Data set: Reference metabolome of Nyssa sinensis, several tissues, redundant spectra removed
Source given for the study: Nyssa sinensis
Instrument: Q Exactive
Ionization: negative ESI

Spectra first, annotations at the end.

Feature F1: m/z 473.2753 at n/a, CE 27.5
- 57.0343	2 "C3H5O-"
- 59.0138	27 "C2H3O2-"
- 61.9882	2
- 71.0138	18 "C3H3O2-"
- 73.0295	2 "C3H5O2-"
- 85.0294	5 "C4H5O2-"
- 89.0245	11 "C3H5O3-"
- 101.0244	10 "C4H5O3-"
- 113.0245	6 "C5H5O3-"
- 119.0351	4 "C4H7O4-"
- 121.0296	8 "C7H5O2-"
- 183.1389	4 "C11H19O2-"
- 223.1700	5 "C14H23O2-"
- 275.2013	2 "C18H27O2-"
- 293.2120	11 "C18H29O3-"
- 311.2232	6 "C18H31O4-"
- 401.0878	6
- 473.2761	100 "precursor"
Feature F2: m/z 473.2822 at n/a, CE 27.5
- 70.9212	1
- 78.9589	1 "O3P-"
- 189.1283	1 "C13H17O-"
- 205.1594	20 "C14H21O-"
- 206.1628	2
- 267.1146	1
- 443.2363	1 "C26H36O4P-"
- 457.2509	10 "C27H38O4P-"
- 458.2540	1
- 473.2820	100 "precursor"
Feature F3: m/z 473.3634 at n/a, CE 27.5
- 59.0137	1 "C2H3O2-"
- 61.9882	1
- 71.0502	2 "C4H7O-"
- 409.3468	1
- 411.3271	1 "C28H43O2-"
- 413.3424	6 "C28H45O2-"
- 414.3470	1
- 473.3645	100 "precursor"
Feature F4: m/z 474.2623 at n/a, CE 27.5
- 78.9590	54 "O3P-"
- 140.0117	5 "C2H7NO4P-"
- 152.9956	8 "C3H6O5P-"
- 171.0063	6 "C3H8O6P-"
- 196.0379	14 "C5H11NO5P-"
- 214.0479	3
- 277.2170	100 "C18H29O2-"
- 278.2206	10
- 474.2626	40 "precursor"
Feature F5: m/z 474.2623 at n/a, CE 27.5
- 78.9590	22 "O3P-"
- 214.0484	4
- 277.2170	100 "C18H29O2-"
- 278.2206	9
- 474.2620	15 "precursor"
Feature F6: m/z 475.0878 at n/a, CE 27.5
- 59.0138	9
- 178.9984	13
- 190.9986	5
- 192.0059	5
- 211.0399	9 "C13H7O3-"
- 226.0266	5
- 227.0348	9 "C13H7O4-"
- 239.0346	6
- 255.0296	17
- 271.0245	39
- 283.0246	28
- 299.0193	8
- 301.0348	8
- 311.0197	8
- 328.0222	75
- 329.0298	100 "C16H9O8-"
- 330.0340	7
- 475.0880	60 "precursor"
Feature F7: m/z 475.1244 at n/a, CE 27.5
- 59.0138	13 "C2H3O2-"
- 71.0137	3
- 71.0502	8 "C4H7O-"
- 95.0503	5 "C6H7O-"
- 97.0295	21 "C5H5O2-"
- 137.0244	7 "C7H5O3-"
- 139.0401	100 "C7H7O3-"
- 140.0435	3
- 165.0193	7 "C8H5O4-"
- 183.0296	6 "C8H7O5-"
- 475.1240	17 "precursor"
Feature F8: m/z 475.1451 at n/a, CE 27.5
- 59.0138	14 "C2H3O2-"
- 71.0139	7 "C3H3O2-"
- 89.0244	9 "C3H5O3-"
- 101.0242	4 "C4H5O3-"
- 121.0296	100 "C7H5O2-"
- 125.0243	4 "C6H5O3-"
- 149.0455	4
- 153.0559	6 "C8H9O3-"
- 169.0141	4 "C7H5O5-"
- 191.0562	5 "C7H11O6-"
- 225.0582	8
Feature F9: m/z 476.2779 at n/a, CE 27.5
- 78.9590	40 "O3P-"
- 140.0119	6 "C2H7NO4P-"
- 152.9958	5 "C3H6O5P-"
- 171.0062	4 "C3H8O6P-"
- 196.0378	11 "C5H11NO5P-"
- 279.2328	100 "C18H31O2-"
- 280.2361	9
- 476.2779	36 "precursor"
Feature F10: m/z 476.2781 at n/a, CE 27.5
- 78.9590	9 "O3P-"
- 279.2326	100 "C18H31O2-"
- 280.2361	8
- 476.2783	9 "precursor"
Feature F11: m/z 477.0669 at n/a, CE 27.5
- 65.0032	4 "C4HO-"
- 107.0139	8
- 109.0295	5 "C6H5O2-"
- 121.0295	7 "C7H5O2-"
- 151.0036	25
- 163.0038	5
- 178.9986	8
- 255.0298	4
- 301.0350	100 "C15H9O7-"
- 302.0386	11
- 477.0667	13 "precursor"
Feature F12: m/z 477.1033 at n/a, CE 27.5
- 59.0138	10 "C2H3O2-"
- 71.0138	9 "C3H3O2-"
- 107.0137	8
- 109.0296	12 "C6H5O2-"
- 121.0297	8 "C7H5O2-"
- 137.0244	50 "C7H5O3-"
- 151.0036	35
- 163.0035	15
- 164.0114	10
- 165.0191	56 "C8H5O4-"
- 178.9986	23
- 191.0557	12 "C7H11O6-"
- 202.9985	12
- 208.0010	63
- 209.0089	92 "C9H5O6-"
- 246.9882	44
- 301.0352	100 "C15H9O7-"
- 433.1132	10
Feature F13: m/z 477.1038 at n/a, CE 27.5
- 59.0139	9 "C2H3O2-"
- 93.0347	6 "C6H5O-"
- 107.0140	8
- 109.0294	15 "C6H5O2-"
- 121.0295	8 "C7H5O2-"
- 137.0244	54 "C7H5O3-"
- 151.0038	26
- 163.0036	12
- 164.0112	8
- 165.0192	74 "C8H5O4-"
- 178.9988	19
- 191.0548	9
- 202.9984	14
- 208.0011	75
- 209.0089	100 "C9H5O6-"
- 246.9881	56
- 301.0352	75 "C15H9O7-"
- 433.1136	11 "C21H21O10-"
Feature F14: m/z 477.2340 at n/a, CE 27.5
- 55.0188	8 "C3H3O-"
- 59.0138	62 "C2H3O2-"
- 71.0138	97 "C3H3O2-"
- 73.0294	34 "C3H5O2-"
- 83.0139	19 "C4H3O2-"
- 85.0295	45 "C4H5O2-"
- 89.0244	30 "C3H5O3-"
- 95.0139	8 "C5H3O2-"
- 99.0087	15 "C4H3O3-"
- 101.0244	100 "C4H5O3-"
- 113.0245	46 "C5H5O3-"
- 119.0351	12 "C4H7O4-"
- 151.0036	8
- 159.0297	9 "C6H7O5-"
- 161.0455	46 "C6H9O5-"
- 301.0352	33
- 315.1809	39 "C16H27O6-"
- 477.2341	41 "precursor"
Feature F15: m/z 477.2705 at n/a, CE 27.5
- 59.0138	100 "C2H3O2-"
- 61.9883	6
- 71.0138	8 "C3H3O2-"
- 75.0087	6 "C2H3O3-"
- 85.0294	4 "C4H5O2-"
- 96.9601	6
- 101.0245	5 "C4H5O3-"
- 113.0246	3
- 161.0456	9 "C6H9O5-"
- 417.2496	10 "C21H37O8-"
Feature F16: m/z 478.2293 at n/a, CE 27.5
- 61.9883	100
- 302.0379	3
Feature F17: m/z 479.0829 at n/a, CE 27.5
- 135.0452	6
- 137.0246	3 "C7H5O3-"
- 151.0037	6
- 178.9982	6
- 214.0274	6
- 242.0211	5
- 243.0310	4 "C13H7O5-"
- 259.0241	5
- 270.0170	6
- 271.0245	40
- 287.0196	21
- 316.0221	100 "C15H8O8-•"
- 317.0284	20
- 479.0822	70 "precursor"
Feature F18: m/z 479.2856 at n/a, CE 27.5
- 55.0187	7 "C3H3O-"
- 57.0345	7 "C3H5O-"
- 59.0138	75 "C2H3O2-"
- 71.0138	100 "C3H3O2-"
- 72.9930	7
- 73.0294	28 "C3H5O2-"
- 83.0139	20 "C4H3O2-"
- 85.0295	40 "C4H5O2-"
- 89.0244	50 "C3H5O3-"
- 99.0089	12 "C4H3O3-"
- 101.0244	90 "C4H5O3-"
- 111.0088	8
- 113.0245	25 "C5H5O3-"
- 131.0350	36 "C5H7O4-"
- 149.0453	12 "C5H9O5-"
- 161.0455	20 "C6H9O5-"
- 347.2437	93 "C18H35O6-"
- 479.2859	60 "precursor"
Feature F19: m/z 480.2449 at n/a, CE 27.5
- 61.9883	100
- 191.0560	6 "C7H11O6-"
Feature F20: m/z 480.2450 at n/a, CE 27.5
- 61.9883	100
- 93.0346	10 "C6H5O-"
- 173.0452	6 "C7H9O5-"
- 191.0562	9 "C7H11O6-"

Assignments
F1 (473.2753): Likely formula C24H42O9 ([M-H]-, ion C24H41O9-).
F2 (473.2822): Likely formula C28H43O4P ([M-H]-, ion C28H42O4P-).
Possible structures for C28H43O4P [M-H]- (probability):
- bis(2,4-ditert-butylphenyl) hydrogen phosphate, CC(C)(C)c1ccc(OP(=O)(O)Oc2ccc(C(C)(C)C)cc2C(C)(C)C)c(C(C)(C)C)c1, p=44%
- bis(3,5-ditert-butyl-4-hydroxyphenyl)phosphinic acid, CC(C)(C)c1cc(P(=O)(O)c2cc(C(C)(C)C)c(O)c(C(C)(C)C)c2)cc(C(C)(C)C)c1O, p=11%
- bis(3,5-ditert-butylphenyl) hydrogen phosphate, CC(C)(C)c1cc(OP(=O)(O)Oc2cc(C(C)(C)C)cc(C(C)(C)C)c2)cc(C(C)(C)C)c1, p=4%
- something else, p=41%
F3 (473.3634): Composition C30H49O4-; not identified further. Class: Prenol lipids.
F4 (474.2623): [M-H]- of LPE 18:3, C23H42NO7P (rule-based lipid annotation). The chain is known only by its carbons and double bonds.
F5 (474.2623): [M-H]- of LPE 18:3, C23H42NO7P (rule-based lipid annotation).
F6 (475.0878): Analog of quercitrin (CC1OC(Oc2c(-c3ccc(O)c(O)c3)oc3cc(O)cc(O)c3c2=O)C(O)C(O)C1O); mass difference +27.9949, +CO. So [M-H]- of C22H20O12. Treat the relationship as a lead only.
F7 (475.1244): Likely formula C23H24O11 ([M-H]-, ion C23H23O11-).
F8 (475.1451): Composition C20H27O13-; not identified further.
F9 (476.2779): LPE 18:2, C23H44NO7P, [M-H]-; lysophosphatidylethanolamine by its class-specific fragments.
F10 (476.2781): lysophosphatidylethanolamine; LPE 18:2; C23H44NO7P; [M-H]-.
F11 (477.0669): Level 2: Quercetin-3-O-glucuronide | C21H18O13 | [M-H]- | c1(-c2oc3cc(O)cc(O)c3c(=O)c2OC2OC(C(=O)O)C(O)C(O)C2O)ccc(O)c(O)c1 Regioisomers cannot be ruled out by MS2.
F12 (477.1033): Likely formula C22H22O12 ([M-H]-, ion C22H21O12-).
F13 (477.1038): Likely formula C22H22O12 ([M-H]-, ion C22H21O12-).
F14 (477.2340): Composition C22H37O11-; not identified further.
F15 (477.2705): Composition C23H41O10-; not identified further. Class: Prenol lipids.
F16 (478.2293): Level 4: C21H36NO11-.
F17 (479.0829): C21H20O13, seen as [M-H]-. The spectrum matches Myricetin-3-O-galactoside, c1c(-c2oc3cc(O)cc(O)c3c(=O)c2OC2OC(CO)C(O)C(O)C2O)cc(O)c(O)c1O (MSI level 2). Isomers are not excluded.
F18 (479.2856): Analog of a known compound (CCCCCCCCCCCCOC1OC(CO)C(OC2OC(CO)C(O)C(O)C2O)C(O)C1O); mass difference -30.0106, -CH2O. Ion C23H43O10-, neutral C23H44O10. Treat the relationship as a lead only.
F19 (480.2449): Precursor ion composition C21H38NO11-; no structure assigned.
F20 (480.2450): Precursor ion composition C21H38NO11-; no structure assigned.
